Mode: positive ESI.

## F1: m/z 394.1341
197.0440, 6 C9H9O5+ (loss of C6H15NO6) | 187.0598, 12 C8H11O5+ | 170.0529, 4
169.0492, 100 C8H9O4+ | 114.0266, 3 | 113.0231, 91 C5H5O3+
97.0284, 5 C5H5O2+ | 95.0126, 28 C5H3O2+ | 85.0285, 6 C4H5O2+
75.0441, 2
Assignment: Ion formula C15H24NO11+; adduct and structure open. Likely class: Carboxylic acids and derivatives. Confidence 0.96. Eluted at 275 s.

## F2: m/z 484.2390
466.4016, 7 | 305.3380, 9 | 173.1166, 7 C9H17O3+
155.1065, 100 C9H15O2+ | 153.0180, 95 C7H5O4+ | 137.0963, 54 C9H13O+
109.1008, 10 C8H13+ | 97.0288, 9 C5H5O2+ | 95.0854, 88 C7H11+
85.0279, 10 C4H5O2+
Assignment: Likely formula C20H34O12 ([M+NH4]+, ion C20H38NO12+). Confidence 0.92. Eluted at 282 s.

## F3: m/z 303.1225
271.0969, 36 C16H15O4+ (loss of CH4O) | 243.1012, 38 C15H15O3+ (loss of C2H4O2) | 211.0755, 40 C14H11O2+ (loss of C3H8O3)
191.0702, 19 C11H11O3+ (loss of C6H8O2) | 183.0804, 24 C13H11O+ (loss of C4H8O4) | 167.0701, 100 C9H11O3+ (loss of C8H8O2)
137.0597, 31 C8H9O2+ (loss of C9H10O3) | 111.1168, 20 | 107.0491, 60 C7H7O+ (loss of C10H12O4)
69.0699, 24 C5H9+
Assignment: Likely formula C17H18O5 ([M+H]+, ion C17H19O5+). Confidence 0.92. Eluted at 291 s.

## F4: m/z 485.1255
241.0291, 5 | 192.9268, 6 | 156.1098, 6
155.1065, 55 C9H15O2+ | 153.0178, 100 C7H5O4+ | 137.0959, 25 C9H13O+
109.1013, 11 C8H13+ | 97.0278, 5 C5H5O2+ | 95.0854, 45 C7H11+
67.0542, 5 C5H7+
Assignment: Likely formula C19H26O13 ([M+Na]+, ion C19H26NaO13+). Likely class: Organooxygen compounds. Another ion of the same compound would help confirm this. Confidence 0.91. Eluted at 293 s.

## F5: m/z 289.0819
243.0758, 100 C13H11N2O3+ (loss of CH2O2) | 241.8788, 5 | 163.0888, 5
151.0386, 7 C8H7O3+ (loss of C6H6N2O2) | 137.0597, 29 C8H9O2+ (loss of C6H4N2O3) | 135.0806, 9
133.0279, 10 C8H5O2+ (loss of C6H8N2O3) | 132.0443, 9 C8H6NO+ (loss of C6H7NO4) | 119.0853, 45
107.0487, 22 C7H7O+ (loss of C7H6N2O4)
Assignment: Likely formula C14H12N2O5 ([M+H]+, ion C14H13N2O5+). Confidence 0.73. Eluted at 272 s.

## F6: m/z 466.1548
320.1020, 9 | 155.0338, 89 C7H7O4+ | 153.0178, 66 C7H5O4+
137.0232, 46 C7H5O3+ | 133.0493, 13 C5H9O4+ | 115.0391, 59 C5H7O3+
97.0282, 100 C5H5O2+ | 87.0439, 46 C4H7O2+ | 85.0282, 33 C4H5O2+
69.0335, 86 C4H5O+
Assignment: Likely formula C18H24O13 ([M+NH4]+, ion C18H28NO13+). Confidence 0.94. Eluted at 271 s.
Possible structures for C18H24O13 [M+NH4]+ (probability): O=C(OC1OC(COC2OCC(O)(CO)C2O)C(O)C(O)C1O)c1ccc(O)c(O)c1 0.07; O=C(O)c1ccc(O)c(OC2OC(COC3OCC(O)(CO)C3O)C(O)C(O)C2O)c1 (in silico) 0.04; O=C(O)c1ccc(OC2OC(COC3OCC(O)(CO)C3O)C(O)C(O)C2O)c(O)c1 (in silico) 0.04; not listed 0.85

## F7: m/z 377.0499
377.0494, 100 precursor | 344.0153, 8 | 229.9919, 6
186.1015, 6 | 169.0495, 21 | 153.0181, 71 C7H5O4+
137.0591, 20 | 113.0595, 7 | 113.0232, 18 C5H5O3+
64.0797, 5
Assignment: Ion C17H13O10+; neutral C17H12O10, RDBE 12; structure open. Eluted at 288 s.

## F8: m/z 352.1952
308.9468, 8 | 292.6894, 6 | 191.0633, 6
155.1062, 74 C9H15O2+ (loss of C6H15NO6) | 153.0177, 10 C7H5O4+ (loss of C8H25NO4) | 137.0959, 62 C9H13O+
109.1010, 29 C8H13+ | 95.0853, 100 C7H11+ | 76.9128, 6
53.0265, 5
Assignment: Likely formula C15H26O8 ([M+NH4]+, ion C15H30NO8+). Confidence 0.97. Eluted at 249 s.

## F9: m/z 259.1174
171.0606, 2 | 170.0572, 58 C8H10O4+• | 168.0734, 5
167.0702, 100 C9H11O3+ (loss of C3H8O3) | 155.0700, 12 C8H11O3+ (loss of C4H8O3) | 152.0461, 2
141.0544, 2 | 140.0466, 6 | 127.0752, 3
123.0439, 3
Assignment: Likely formula C12H18O6 ([M+H]+, ion C12H19O6+). Likely class: Benzene and substituted derivatives. Confidence 1.00. Eluted at 276 s.
Possible structures for C12H18O6 [M+H]+ (probability): 3-[4-(hydroxymethyl)-2,6-dimethoxyphenoxy]propane-1,2-diol, COc1cc(CO)cc(OC)c1OCC(O)CO 0.30; COc1cc(CO)cc(OC)c1OC(CO)CO (in silico) 0.06; not listed 0.64

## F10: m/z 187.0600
155.0336, 100 C7H7O4+ (loss of CH4O) | 141.0545, 20 C7H9O3+ (loss of CH2O2) | 127.0388, 42 C6H7O3+ (loss of C2H4O2)
119.9750, 13 | 116.9517, 7 | 113.9635, 7
113.0232, 9 C5H5O3+ (loss of C3H6O2) | 109.1011, 6 | 101.9644, 17
100.9566, 8
Assignment: Likely formula C8H10O5 ([M+H]+, ion C8H11O5+). Confidence 0.97. Eluted at 288 s.
Possible structures for C8H10O5 [M+H]+ (probability): methyl 2-(3-methoxy-5-oxo-2H-furan-2-yl)acetate, COC(=O)CC1OC(=O)C=C1OC 0.32; methyl 5-hydroxy-4,5-dimethyl-2-oxofuran-3-carboxylate, COC(=O)C1=C(C)C(C)(O)OC1=O 0.04; not listed 0.64

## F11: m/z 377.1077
272.1024, 4 | 169.0492, 31 C8H9O4+ | 156.9744, 3
154.0214, 18 | 153.0178, 100 C7H5O4+ | 137.0591, 43 C8H9O2+
120.1461, 3 | 113.0230, 45 C5H5O3+ | 104.9435, 3
95.0125, 21 C5H3O2+
Assignment: Ion formula C15H21O11+; adduct and structure open. Another ion of the same compound would help confirm this. Confidence 0.92. Eluted at 268 s.

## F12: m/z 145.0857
122.0192, 9 | 121.9661, 5 | 104.0084, 12
103.9553, 12 | 100.0755, 21 | 99.0438, 4 C5H7O2+ (loss of C2H6O)
85.0647, 100 C5H9O+ (loss of C2H4O2) | 85.0281, 4 C4H5O2+ (loss of C3H8O) | 84.9595, 12
81.0697, 9 C6H9+ (loss of CH2O2 + H2O)
Assignment: Likely formula C7H12O3 ([M+H]+, ion C7H13O3+). Confidence 0.93. Eluted at 255 s.

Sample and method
Organisms in the study include: Bacteria, Fungi
Mass spectrometer: Q Exactive Plus
Study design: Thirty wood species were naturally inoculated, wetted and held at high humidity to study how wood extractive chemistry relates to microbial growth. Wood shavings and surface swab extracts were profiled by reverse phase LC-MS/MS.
Extract: 50% methanol soak
Method: reverse phase LC-MS/MS, Q Exactive Plus
Material: wood shavings extract
Dataset: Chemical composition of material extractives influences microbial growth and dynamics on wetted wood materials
Keywords: metabolomics, built environment, wood
